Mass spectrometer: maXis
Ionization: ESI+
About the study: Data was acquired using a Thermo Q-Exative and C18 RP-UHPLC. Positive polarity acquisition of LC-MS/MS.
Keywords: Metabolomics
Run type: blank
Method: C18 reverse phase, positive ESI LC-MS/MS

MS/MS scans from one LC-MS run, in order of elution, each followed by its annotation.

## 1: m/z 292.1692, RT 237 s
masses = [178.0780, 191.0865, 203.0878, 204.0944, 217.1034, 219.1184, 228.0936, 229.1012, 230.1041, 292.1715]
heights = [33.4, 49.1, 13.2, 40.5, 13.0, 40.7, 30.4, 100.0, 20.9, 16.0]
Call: Composition C20H22NO+; not identified further.
Peaks:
- 178.0780 = C14H10+•
- 191.0865 = C15H11+ (loss of C5H11NO)
- 204.0944 = C16H12+•
- 219.1184 = C17H15+ (loss of C3H7NO)
- 228.0936 = C18H12+•
- 229.1012 = C18H13+ (loss of C2H9NO)
- 292.1715 = precursor

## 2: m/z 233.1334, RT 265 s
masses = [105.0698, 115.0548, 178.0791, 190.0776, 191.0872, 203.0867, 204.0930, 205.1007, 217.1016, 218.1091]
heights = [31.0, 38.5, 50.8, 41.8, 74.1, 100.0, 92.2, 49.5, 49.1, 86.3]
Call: Composition C18H17+; not identified further.
Peaks:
- 105.0698 = C8H9+ (loss of C10H8)
- 115.0548 = C9H7+ (loss of C9H10)
- 178.0791 = C14H10+•
- 190.0776 = C15H10+•
- 191.0872 = C15H11+ (loss of C3H6)
- 203.0867 = C16H11+ (loss of C2H6)
- 204.0930 = C16H12+•
- 205.1007 = C16H13+ (loss of C2H4)
- 217.1016 = C17H13+ (loss of CH4)
- 218.1091 = C17H14+•

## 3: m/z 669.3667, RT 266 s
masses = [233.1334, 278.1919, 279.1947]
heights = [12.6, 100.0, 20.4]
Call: Composition C42H50N2NaO4+; not identified further.
Peaks:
- 233.1334 = C18H17+
- 278.1919 = C20H24N+
Structure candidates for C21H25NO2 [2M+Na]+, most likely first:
- CN(C)CCCC1(OC=O)c2ccccc2CCc2ccccc21 (in silico) (15%)
- other (85%)

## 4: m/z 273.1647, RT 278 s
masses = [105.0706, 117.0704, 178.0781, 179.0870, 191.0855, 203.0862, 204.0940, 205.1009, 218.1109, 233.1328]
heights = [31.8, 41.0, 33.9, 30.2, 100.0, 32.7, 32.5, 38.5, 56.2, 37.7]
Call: Level 4: C21H21+.
Peaks:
- 105.0706 = C8H9+ (loss of C13H12)
- 117.0704 = C9H9+ (loss of C12H12)
- 178.0781 = C14H10+•
- 179.0870 = C14H11+ (loss of C7H10)
- 191.0855 = C15H11+ (loss of C6H10)
- 203.0862 = C16H11+ (loss of C5H10)
- 204.0940 = C16H12+•
- 205.1009 = C16H13+ (loss of C5H8)
- 218.1109 = C17H14+•
- 233.1328 = C18H17+ (loss of C3H4)

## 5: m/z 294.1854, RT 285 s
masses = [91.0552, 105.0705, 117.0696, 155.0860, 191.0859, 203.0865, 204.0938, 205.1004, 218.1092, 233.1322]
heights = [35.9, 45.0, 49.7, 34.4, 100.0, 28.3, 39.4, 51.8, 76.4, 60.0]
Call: Composition C20H24NO+; not identified further. Class: Dibenzocycloheptenes.
Peaks:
- 91.0552 = C7H7+
- 105.0705 = C8H9+ (loss of C12H15NO)
- 117.0696 = C9H9+ (loss of C11H15NO)
- 155.0860 = C12H11+ (loss of C8H13NO)
- 191.0859 = C15H11+ (loss of C5H13NO)
- 204.0938 = C16H12+•
- 218.1092 = C17H14+•
- 233.1322 = C18H17+ (loss of C2H7NO)

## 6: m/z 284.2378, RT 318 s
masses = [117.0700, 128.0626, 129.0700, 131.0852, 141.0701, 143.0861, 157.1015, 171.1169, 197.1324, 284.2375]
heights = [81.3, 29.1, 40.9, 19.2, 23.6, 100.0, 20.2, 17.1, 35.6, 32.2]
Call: Composition C20H30N+; not identified further.
Peaks:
- 117.0700 = C9H9+ (loss of C11H21N)
- 128.0626 = C10H8+•
- 129.0700 = C10H9+ (loss of C10H21N)
- 131.0852 = C10H11+ (loss of C10H19N)
- 141.0701 = C11H9+ (loss of C9H21N)
- 143.0861 = C11H11+ (loss of C9H19N)
- 157.1015 = C12H13+ (loss of C8H17N)
- 171.1169 = C13H15+ (loss of C7H15N)
- 197.1324 = C15H17+ (loss of C5H13N)
- 284.2375 = precursor

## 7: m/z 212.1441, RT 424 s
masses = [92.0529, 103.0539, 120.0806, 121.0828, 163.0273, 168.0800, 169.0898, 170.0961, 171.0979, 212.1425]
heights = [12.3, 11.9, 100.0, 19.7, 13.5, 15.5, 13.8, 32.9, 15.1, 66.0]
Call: C15H18N+; most likely C15H17N as [M+H]+. No structure assigned.
Peaks:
- 103.0539 = C8H7+ (loss of C7H11N)
- 120.0806 = C8H10N+ (loss of C7H8)
- 169.0898 = C12H11N+•
- 170.0961 = C12H12N+ (loss of C3H6)
- 212.1425 = precursor
Structure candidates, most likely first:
- pronethalol, CC(C)NCC(O)c1ccc2ccccc2c1 as [M+H-H2O]+ (6%)
- N-phenyl-4-propan-2-ylaniline, CC(C)c1ccc(Nc2ccccc2)cc1 as [M+H]+ (4%)
- N-phenyl-3-propan-2-ylaniline, CC(C)c1cccc(Nc2ccccc2)c1 as [M+H]+ (3%)
- other (87%)
